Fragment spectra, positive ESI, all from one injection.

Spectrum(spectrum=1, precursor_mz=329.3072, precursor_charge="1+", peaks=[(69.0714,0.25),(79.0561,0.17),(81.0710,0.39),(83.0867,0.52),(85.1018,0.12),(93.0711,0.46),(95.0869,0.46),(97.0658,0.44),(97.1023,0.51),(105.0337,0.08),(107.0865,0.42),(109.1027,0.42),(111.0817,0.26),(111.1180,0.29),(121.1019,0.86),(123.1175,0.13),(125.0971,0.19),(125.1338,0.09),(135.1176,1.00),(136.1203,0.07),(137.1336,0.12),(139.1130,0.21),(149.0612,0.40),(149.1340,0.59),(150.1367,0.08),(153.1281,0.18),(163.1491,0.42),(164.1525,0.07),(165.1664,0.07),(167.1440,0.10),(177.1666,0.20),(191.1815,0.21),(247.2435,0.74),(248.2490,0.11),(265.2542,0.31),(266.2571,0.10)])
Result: Likely formula C20H40O3 ([M+H]+, ion C20H41O3+). Class: Fatty Acyls. Elutes at 8.5 min.
Structure candidates for C20H40O3 [M+H]+, most likely first: ethyl 12-hydroxyoctadecanoate, CCCCCCC(O)CCCCCCCCCCC(=O)OCC 0.06; ethyl 10-hydroxyoctadecanoate, CCCCCCCCC(O)CCCCCCCCC(=O)OCC 0.06; ethyl 9-hydroxyoctadecanoate, CCCCCCCCCC(O)CCCCCCCC(=O)OCC 0.04; ethyl 7-hydroxyoctadecanoate, CCCCCCCCCCCC(O)CCCCCC(=O)OCC 0.03; something else 0.81
Peak formulas, by exact mass: m/z 265.2542 C18H33O+ loss of C2H8O2; m/z 247.2435 C18H31+ loss of C2H10O3; m/z 167.1440 C11H19O+ loss of C9H22O2; m/z 163.1491 C12H19+ loss of C8H22O3; m/z 153.1281 C10H17O+ loss of C10H24O2; m/z 149.1340 C11H17+ loss of C9H24O3; m/z 139.1130 C9H15O+ loss of C11H26O2; m/z 137.1336 C10H17+ loss of C10H24O3; m/z 135.1176 C10H15+ loss of C10H26O3; m/z 125.1338 C9H17+; m/z 125.0971 C8H13O+; m/z 123.1175 C9H15+; m/z 121.1019 C9H13+; m/z 111.1180 C8H15+; m/z 111.0817 C7H11O+; m/z 107.0865 C8H11+; m/z 97.1023 C7H13+; m/z 97.0658 C6H9O+; m/z 93.0711 C7H9+; m/z 85.1018 C6H13+; m/z 83.0867 C6H11+; m/z 81.0710 C6H9+

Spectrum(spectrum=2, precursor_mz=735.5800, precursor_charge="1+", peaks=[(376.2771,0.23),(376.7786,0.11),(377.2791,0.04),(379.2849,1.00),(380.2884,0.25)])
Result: Ion formula C42H80NaO8+; adduct and structure open. Class: Glycerolipids. Elutes at 8.1 min.

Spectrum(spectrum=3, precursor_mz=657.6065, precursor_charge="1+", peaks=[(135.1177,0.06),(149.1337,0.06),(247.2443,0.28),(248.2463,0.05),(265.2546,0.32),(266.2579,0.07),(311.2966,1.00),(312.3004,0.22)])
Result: Ion formula C40H81O6+; adduct and structure open. Elutes at 8.5 min.
Peak formulas, by exact mass: m/z 311.2966 C20H39O2+; m/z 265.2546 C18H33O+; m/z 247.2443 C18H31+; m/z 149.1337 C11H17+; m/z 135.1177 C10H15+

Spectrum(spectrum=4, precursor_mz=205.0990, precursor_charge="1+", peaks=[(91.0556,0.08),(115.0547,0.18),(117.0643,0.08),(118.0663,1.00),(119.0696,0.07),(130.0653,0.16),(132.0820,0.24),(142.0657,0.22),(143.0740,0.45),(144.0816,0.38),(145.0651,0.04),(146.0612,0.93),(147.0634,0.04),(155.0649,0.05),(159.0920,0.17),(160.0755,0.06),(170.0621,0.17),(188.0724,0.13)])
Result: Ion formula C11H13N2O2+; adduct and structure open. Elutes at 0.9 min.
Structure candidates for C11H12N2O2 [M+H]+, most likely first: Tryptophan, NC(Cc1c[nH]c2ccccc12)C(=O)O 0.23; something else 0.77
Peak formulas, by exact mass: m/z 188.0724 C11H10NO2+ loss of NH3; m/z 160.0755 C10H10NO+ loss of CH3NO; m/z 159.0920 C10H11N2+ loss of CH2O2; m/z 146.0612 C9H8NO+ loss of C2H5NO; m/z 145.0651 C10H9O+ loss of CH4N2O; m/z 144.0816 C10H10N+ loss of CH3NO2; m/z 143.0740 C10H9N+•; m/z 142.0657 C10H8N+ loss of CH5NO2; m/z 132.0820 C9H10N+ loss of C2H3NO2; m/z 130.0653 C9H8N+ loss of C2H5NO2; m/z 118.0663 C8H8N+ loss of C3H5NO2; m/z 115.0547 C9H7+ loss of C2H6N2O2

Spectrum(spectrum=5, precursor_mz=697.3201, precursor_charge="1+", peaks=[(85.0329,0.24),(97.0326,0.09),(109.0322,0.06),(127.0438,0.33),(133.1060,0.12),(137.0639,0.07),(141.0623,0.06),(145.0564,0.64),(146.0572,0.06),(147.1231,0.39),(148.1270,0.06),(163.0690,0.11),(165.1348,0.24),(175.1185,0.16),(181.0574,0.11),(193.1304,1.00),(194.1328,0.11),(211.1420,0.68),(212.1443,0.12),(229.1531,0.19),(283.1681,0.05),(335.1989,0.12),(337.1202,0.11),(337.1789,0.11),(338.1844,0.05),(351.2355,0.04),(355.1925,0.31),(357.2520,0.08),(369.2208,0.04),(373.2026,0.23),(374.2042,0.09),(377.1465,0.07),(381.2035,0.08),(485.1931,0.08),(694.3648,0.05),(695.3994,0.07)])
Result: Formula C36H41FN10O2S ([M+H]+), rings plus double bonds: 21. No structure assigned. Elutes at 4.3 min.
Peak formulas, by exact mass: m/z 165.1348 C5H17N4O2+; m/z 137.0639 C5H13O2S+; m/z 127.0438 C6H6FNO+•; m/z 109.0322 C3H9O2S+

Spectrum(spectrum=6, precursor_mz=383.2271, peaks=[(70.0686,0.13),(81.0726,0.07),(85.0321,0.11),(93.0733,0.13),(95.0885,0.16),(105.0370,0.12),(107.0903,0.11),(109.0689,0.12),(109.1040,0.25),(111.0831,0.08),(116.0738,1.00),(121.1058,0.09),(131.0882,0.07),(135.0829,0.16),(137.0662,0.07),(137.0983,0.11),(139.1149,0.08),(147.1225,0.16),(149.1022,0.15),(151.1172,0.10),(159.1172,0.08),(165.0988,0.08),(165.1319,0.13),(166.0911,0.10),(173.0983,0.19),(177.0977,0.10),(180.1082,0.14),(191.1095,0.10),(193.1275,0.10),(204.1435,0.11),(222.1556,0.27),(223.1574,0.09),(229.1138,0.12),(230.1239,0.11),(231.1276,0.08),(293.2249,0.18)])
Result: Unassigned. Elutes at 4.8 min.

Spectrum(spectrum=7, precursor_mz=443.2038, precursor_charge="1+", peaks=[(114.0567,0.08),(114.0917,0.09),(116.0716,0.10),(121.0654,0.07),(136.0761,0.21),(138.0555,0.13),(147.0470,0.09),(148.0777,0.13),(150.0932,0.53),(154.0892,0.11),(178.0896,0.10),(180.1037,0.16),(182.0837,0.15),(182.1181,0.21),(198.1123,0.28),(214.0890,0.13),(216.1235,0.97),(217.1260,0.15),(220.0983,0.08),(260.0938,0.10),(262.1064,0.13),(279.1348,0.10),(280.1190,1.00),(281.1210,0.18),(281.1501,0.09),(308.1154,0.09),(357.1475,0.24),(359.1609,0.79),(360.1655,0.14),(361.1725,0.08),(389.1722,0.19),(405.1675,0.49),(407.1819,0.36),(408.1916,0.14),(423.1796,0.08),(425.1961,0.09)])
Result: Likely formula C20H30N2O9 ([M+H]+, ion C20H31N2O9+). Class: Carboxylic acids and derivatives. Elutes at 0.6 min.
Structure candidates for C20H30N2O9 [M+H]+, most likely first: CC(C)C(NCC1(O)OCC(O)C(O)C1O)C(=O)NC(Cc1ccc(O)cc1)C(=O)O 0.19; CC(C)C(NCC(=O)C(O)C(O)C(O)CO)C(=O)NC(Cc1ccc(O)cc1)C(=O)O (in silico) 0.05; something else 0.76
Peak formulas, by exact mass: m/z 408.1916 C20H28N2O7+•; m/z 407.1819 C20H27N2O7+ loss of 2 H2O; m/z 389.1722 C20H25N2O6+ loss of 3 H2O; m/z 359.1609 C19H23N2O5+ loss of CH8O4; m/z 357.1475 C19H21N2O5+ loss of CH10O4; m/z 308.1154 C15H18NO6+ loss of C5H13NO3; m/z 281.1501 C14H21N2O4+ loss of C6H10O5; m/z 280.1190 C14H18NO5+ loss of C6H13NO4; m/z 279.1348 C14H19N2O4+ loss of C6H12O5; m/z 220.0983 C12H14NO3+; m/z 216.1235 C10H18NO4+; m/z 198.1123 C10H16NO3+; m/z 182.1181 C10H16NO2+; m/z 182.0837 C12H10N2+•; m/z 138.0555 C7H8NO2+; m/z 136.0761 C8H10NO+; m/z 121.0654 C8H9O+; m/z 116.0716 C5H10NO2+; m/z 114.0917 C6H12NO+

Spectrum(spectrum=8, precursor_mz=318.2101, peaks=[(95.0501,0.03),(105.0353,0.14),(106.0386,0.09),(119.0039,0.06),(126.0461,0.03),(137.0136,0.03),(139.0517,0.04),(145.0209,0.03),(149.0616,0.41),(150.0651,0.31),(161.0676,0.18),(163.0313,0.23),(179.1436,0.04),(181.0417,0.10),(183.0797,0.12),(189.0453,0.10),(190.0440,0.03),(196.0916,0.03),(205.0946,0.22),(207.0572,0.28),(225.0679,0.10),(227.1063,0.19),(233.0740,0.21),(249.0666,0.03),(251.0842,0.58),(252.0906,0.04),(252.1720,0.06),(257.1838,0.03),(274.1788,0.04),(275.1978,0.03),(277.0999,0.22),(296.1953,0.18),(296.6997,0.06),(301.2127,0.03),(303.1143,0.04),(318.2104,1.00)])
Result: Unknown. Elutes at 7.6 min.

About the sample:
Source: Homo sapiens
Acquired on: maXis
Preparation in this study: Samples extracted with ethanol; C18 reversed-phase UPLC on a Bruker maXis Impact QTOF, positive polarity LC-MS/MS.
Method: C18 RP-UPLC maXis Impact positive mode
Clinical group: healthy late preterm infant
Material: feces
